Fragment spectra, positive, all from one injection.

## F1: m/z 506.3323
>30% | 201.1642 [C15H21+] 135.1172 [C10H15+] 126.0223 123.1170 [C9H15+] 123.0806 121.1014 115.0756 [C6H11O2+] 113.0600 [C6H9O2+] 109.1013 [C8H13+] 101.0598 [C5H9O2+] 99.0442 [C5H7O2+] 97.0649 [C6H9O+] 95.0856 [C7H11+] 81.0701 [C6H9+]
Annotation: Formula only (level 4): C25H44O9, [M+NH4]+. It comes off at 4.6 min.

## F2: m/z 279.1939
>30% | 279.1933 [precursor]
10-30% | 137.0967 [C9H13O+ (C6H15NaO2 lost)] 135.1173 [C10H15+ (C5H13NaO3 lost)] 123.0807 121.1015 109.1014 [C8H13+ (C7H15NaO3 lost)] 107.0856 [C8H11+ (C7H17NaO3 lost)] 95.0856 [C7H11+ (C8H17NaO3 lost)] 81.0701 [C6H9+ (C9H19NaO3 lost)] 80.9481 69.0703 [C5H9+]
<10% | 123.1171 [C9H15+ (C6H13NaO3 lost)] 111.0807 [C7H11O+ (C8H17NaO2 lost)] 82.9451
Annotation: The ion is C15H28NaO3+. Another ion of the same compound would help confirm this. (p = 0.92). It comes off at 4.8 min.

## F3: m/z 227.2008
>30% | 191.1799 [C14H23+ (2 H2O lost)] 151.1484 [C11H19+ (C3H8O2 lost)] 149.1327 [C11H17+ (C3H10O2 lost)] 135.1172 123.1171 [C9H15+ (C5H12O2 lost)] 121.1015 109.1014 [C8H13+ (C6H14O2 lost)] 107.0857 [C8H11+ (C6H16O2 lost)] 95.0856 [C7H11+ (C7H16O2 lost)] 90.9767 83.0857 [C6H11+ (C8H16O2 lost)] 69.0702 [C5H9+ (C9H18O2 lost)]
10-30% | 100.1122 81.0701 [C6H9+ (C8H18O2 lost)]
Annotation: C14H27O2+; most likely C14H26O2 as [M+H]+. No structure assigned. (p = 0.95). It comes off at 4.8 min.

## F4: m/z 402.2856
>30% | 123.1171 [C9H15+] 123.0807 121.1014 113.0600 [C6H9O2+] 111.0806 [C7H11O+] 109.1014 [C8H13+] 101.0599 [C5H9O2+] 99.0806 [C6H11O+] 99.0442 [C5H7O2+] 97.0649 [C6H9O+] 95.0856 [C7H11+] 83.0858 [C6H11+] 69.0703 [C5H9+] 55.0548 [C4H7+]
Annotation: C21H40NO6+; most likely C21H36O6 as [M+NH4]+. No structure assigned. (p = 0.90). It comes off at 4.9 min.

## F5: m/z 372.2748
>30% | 149.1328 [C11H17+] 123.1171 [C9H15+] 123.0807 121.1014 113.0601 [C6H9O2+] 109.1014 [C8H13+] 107.0857 [C8H11+] 99.0805 [C6H11O+] 97.0649 [C6H9O+] 95.0856 [C7H11+] 90.9767 85.0285 [C4H5O2+] 83.0857 [C6H11+]
10-30% | 69.0703 [C5H9+]
Annotation: C20H38NO5+; most likely C20H34O5 as [M+NH4]+. No structure assigned. (p = 0.94). It comes off at 5.0 min.

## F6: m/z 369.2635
>30% | 123.0807 121.1014 109.1014 [C8H13+] 97.0649 [C6H9O+] 95.0856 [C7H11+]
10-30% | 151.1122 [C10H15O+] 137.0966 [C9H13O+] 135.1172 [C10H15+] 123.1171 [C9H15+] 111.0807 [C7H11O+] 107.0856 [C8H11+] 101.0597 [C5H9O2+] 99.0441 [C5H7O2+] 69.0702 [C5H9+]
Annotation: Best ion formula, uncertain: C21H37O5+. (p = 0.84). It comes off at 5.0 min.

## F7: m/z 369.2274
>30% | 123.0807 121.1015 109.1014 [C8H13+] 97.0649 [C6H9O+] 95.0855 [C7H11+]
10-30% | 149.1328 [C11H17+] 141.0915 [C8H13O2+] 137.0966 [C9H13O+] 123.1171 [C9H15+] 113.0600 [C6H9O2+] 107.0858 [C8H11+] 99.0442 [C5H7O2+] 83.0858 [C6H11+] 69.0702 [C5H9+]
Annotation: The ion is C20H33O6+. (p = 0.97). It comes off at 5.0 min.

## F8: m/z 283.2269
>30% | 265.2165 [C17H29O2+ (H2O lost)] 109.1014 [C8H13+ (C9H18O3 lost)] 95.0856 [C7H11+ (C10H20O3 lost)]
10-30% | 189.1642 [C14H21+ (C3H10O3 lost)] 149.1326 [C11H17+ (C6H14O3 lost)] 135.1173 [C10H15+ (C7H16O3 lost)] 123.1172 [C9H15+ (C8H16O3 lost)] 123.0807 121.1015 107.0857 [C8H11+ (C9H20O3 lost)] 83.0858 [C6H11+] 81.0702 [C6H9+] 80.9481 69.0703 [C5H9+]
Annotation: C17H31O3+; most likely C17H30O3 as [M+H]+. No structure assigned. (p = 0.90). It comes off at 5.0 min.

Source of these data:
Organism or sample type: Mus musculus
Mass spectrometer: Q Exactive
Study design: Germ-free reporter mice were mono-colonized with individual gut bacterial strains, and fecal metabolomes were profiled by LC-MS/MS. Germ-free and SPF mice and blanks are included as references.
Treatment: mono-colonized with Bacteroides massiliensis
Material: feces
Title: Mono-Colonized GF Reporter Mice
